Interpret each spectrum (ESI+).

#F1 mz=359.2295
vs [over 50%]: 86.097 [C5H12N+] | s [15 to 50%]: 70.065 [C4H8N+] / 132.102 [C6H14NO2+] / 189.124 [C8H17N2O3+] / 200.140 [C9H18N3O2+] | m [4 to 15%]: 72.081 [C4H10N+] / 84.081 [C5H10N+] / 120.081 [C8H10N+] / 127.087 [C6H11N2O+] / 136.076 [C8H10NO+] / 141.103 [C7H13N2O+] / 143.118 [C7H15N2O+] / 155.082 [C7H11N2O2+] / 155.118 [C8H15N2O+] / 171.113 [C8H15N2O2+] / 183.113 [C9H15N2O2+] / 228.135 [C10H18N3O3+] / 235.122
Which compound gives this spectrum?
Ion C16H31N4O5+, likely [M+H]+ of C16H30N4O5; structure open. Class: Polypeptides. It comes off at 2.4 min.

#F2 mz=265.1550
vs [over 50%]: 72.081 [C4H10N+] | s [15 to 50%]: 130.050 | m [4 to 15%]: 73.084 / 84.045 / 120.081 [C8H10N+] / 136.076 / 166.086 [C9H12NO2+ (loss of C5H9NO)] | w [up to 4%]: 55.055 [C4H7+] / 86.097 [C5H12N+] / 91.054 / 121.084 / 129.066 / 147.077 / 265.155 [precursor]
Identity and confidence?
C14H20N2O3, [M+H]+: Valylphenylalanine or an isomer (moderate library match). CC(C)C(N)C(=O)NC(Cc1ccccc1)C(=O)O. (Carboxylic acids and derivatives). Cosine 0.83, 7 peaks. It comes off at 2.1 min.

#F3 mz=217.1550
vs [over 50%]: 86.097 [C5H12N+] / 146.118 [C7H16NO2+ (loss of C3H5NO)] | m [4 to 15%]: 147.121 / 157.134 [C8H17N2O+ (loss of C2H4O2)] | w [up to 4%]: 217.155 [precursor]
Which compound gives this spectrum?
Ion C10H21N2O3+, likely [M+H]+ of C10H20N2O3; structure open. Class: Carboxylic acids and derivatives. It comes off at 2.1 min.

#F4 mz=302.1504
vs [over 50%]: 159.092 [C10H11N2+] / 285.123 [C16H17N2O3+ (loss of NH3)] | s [15 to 50%]: 70.065 / 99.081 / 114.055 / 116.071 / 130.066 / 132.081 [C9H10N+] / 144.081 [C10H10N+] / 170.060 [C11H8NO+] / 217.024 | m [4 to 15%]: 86.097 / 88.039 / 160.095 / 172.076 / 188.069 / 257.129 [C15H17N2O2+ (loss of CH3NO)] / 302.153 [precursor]
Annotation?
Level 3: C16H19N3O3 | [M+H]+ | trp-pro or isomer | NC(Cc1c[nH]c2ccccc12)C(=O)N1CCCC1C(=O)O. Belongs to Organic acids and derivatives > Carboxylic acids and derivatives. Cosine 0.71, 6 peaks. It comes off at 2.5 min.

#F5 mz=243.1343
vs [over 50%]: 84.045 [C4H6NO+] / 86.097 [C5H12N+] / 130.050 [C5H8NO3+] / 132.102 [C6H14NO2+] | s [15 to 50%]: 129.066 [C5H9N2O2+] / 130.087 [C6H12NO2+] / 147.077 [C5H11N2O3+ (loss of C6H8O)] / 197.129 [C10H17N2O2+ (loss of CH2O2)] | m [4 to 15%]: 71.086 [C5H11+] / 83.061 [C4H7N2+] / 87.100 / 99.081 [C6H11O+] / 101.071 [C4H9N2O+] / 116.107 [C6H14NO+] / 141.066 [C6H9N2O2+] / 198.133 / 243.134 [precursor] | w [up to 4%]: 133.106
What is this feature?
Ion formula C11H19N2O4+; adduct and structure open. Class: Carboxylic acids and derivatives. It comes off at 2.4 min.

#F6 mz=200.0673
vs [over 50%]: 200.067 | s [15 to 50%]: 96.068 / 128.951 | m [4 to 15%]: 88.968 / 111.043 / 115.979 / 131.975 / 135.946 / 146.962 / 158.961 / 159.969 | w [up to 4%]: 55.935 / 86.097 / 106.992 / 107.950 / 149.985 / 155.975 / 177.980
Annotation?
Unassigned. It comes off at 2.3 min.

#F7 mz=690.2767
vs [over 50%]: 70.065 [C4H8N+] / 230.113 [C9H16N3O4+] | s [15 to 50%]: 72.081 [C4H10N+] / 330.130 [C13H20N3O7+] | m [4 to 15%]: 98.079 / 104.053 [C4H10NS+] / 129.103 [C6H13N2O+] / 133.061 [C4H9N2O3+] / 201.995 / 213.087 [C9H13N2O4+] / 214.152 / 216.002 / 218.171 / 231.117 / 296.195 / 395.922 / 424.659 / 608.752
Annotation?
Ion C27H44N7O12S+, likely [M+H]+ of C27H43N7O12S; structure open. It comes off at 2.0 min.

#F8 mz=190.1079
vs [over 50%]: 72.081 [C4H10N+] / 144.102 [C7H14NO2+ (loss of CH2O2)] | s [15 to 50%]: 105.963 | m [4 to 15%]: 59.050 [C3H7O+] / 118.087 [C5H12NO2+ (loss of C3H4O2)] / 121.966 / 145.105 / 149.953 | w [up to 4%]: 55.055 / 73.084 / 123.965 / 128.020 / 151.030 / 162.055 / 166.982 / 167.964 / 169.040 / 190.108 [precursor]
What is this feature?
Ion formula C8H16NO4+; adduct and structure open. Class: Carboxylic acids and derivatives. It comes off at 1.8 min.

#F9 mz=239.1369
vs [over 50%]: 89.060 [C4H9O2+] / 239.137 [precursor] | s [15 to 50%]: 73.029 [C3H5O2+] / 133.086 [C6H13O3+] | m [4 to 15%]: 84.960 / 90.977 / 91.890 / 91.892 / 95.109 / 98.055 / 188.957 / 195.060 / 195.123 / 216.951 / 234.962 | w [up to 4%]: 61.093
What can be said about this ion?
Ion C10H20N2NaO3+, likely [M+Na]+ of C10H20N2O3; structure open. Class: Carboxylic acids and derivatives. This ion alone may not settle the call. It comes off at 2.1 min.

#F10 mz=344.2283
vs [over 50%]: 89.060 [C4H9O2+] / 133.086 [C6H13O3+] / 187.108 | s [15 to 50%]: 72.081 / 327.201 [C14H31O8+ (loss of NH3)] | m [4 to 15%]: 70.065 / 86.097 / 90.063 / 127.087 / 132.102 / 142.087 / 177.113 [C8H17O4+] / 215.103 | w [up to 4%]: 116.071 / 129.102 / 134.090 / 169.097 / 239.149
Annotation?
Ion formula C14H34NO8+; adduct and structure open. Class: Organooxygen compounds. It comes off at 2.2 min.

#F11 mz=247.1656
vs [over 50%]: 74.060 [C3H8NO+] / 86.097 [C5H12N+] / 146.118 [C7H16NO2+] | s [15 to 50%]: 187.145 [C9H19N2O2+ (loss of C2H4O2)] / 247.165 [precursor] | m [4 to 15%]: 56.050 [C3H6N+] / 84.045 [C4H6NO+] / 87.100 / 91.892 / 124.087 / 147.121 / 169.134 [C9H17N2O+ (loss of C2H6O3)] / 224.927 / 229.155 [C11H21N2O3+ (loss of H2O)] | w [up to 4%]: 95.118 / 101.071 [C4H9N2O+] / 130.086 [C6H12NO2+] / 215.140 [C10H19N2O3+ (loss of CH4O)]
What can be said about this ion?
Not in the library, but it fragments like Thr-Ile (CCC(C)C(NC(=O)C(N)C(C)O)C(=O)O) offset by +14.0157 = +CH2. Formula C11H22N2O4, [M+H]+. The formula is firmer than the structure. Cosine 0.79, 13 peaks. It comes off at 2.2 min.

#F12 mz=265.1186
vs [over 50%]: 72.081 [C4H10N+] / 130.050 [C5H8NO3+] | m [4 to 15%]: 55.055 [C4H7+] / 73.084 / 84.045 [C4H6NO+] / 91.054 [C7H7+ benzyl/tropylium] / 120.081 [C8H10N+] / 129.066 [C5H9N2O2+] / 136.076 [C8H10NO+] / 147.077 [C5H11N2O3+] / 166.087 [C9H12NO2+ (loss of C4H5NO2)] | w [up to 4%]: 83.061 / 131.054
What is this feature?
Phenylacetylglutamine, NC(=O)CCC(NC(=O)Cc1ccccc1)C(=O)O; C13H16N2O4, [M+H]+. No standard was run. Class: Carboxylic acids and derivatives. It comes off at 2.1 min.
Ranked candidates for C13H16N2O4 [M+H]+: Phenylacetylglutamine, NC(=O)CCC(NC(=O)Cc1ccccc1)C(=O)O, p=96%; none of these, p=4%

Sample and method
Source: Homo sapiens
Acquired on: Q Exactive
Study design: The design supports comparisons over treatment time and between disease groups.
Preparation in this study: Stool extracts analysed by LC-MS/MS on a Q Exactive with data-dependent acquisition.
Material: feces
Time: week 2
Clinical group: inflammatory bowel disease
Title: Untargeted Metabolomics Samples UCSD
Repository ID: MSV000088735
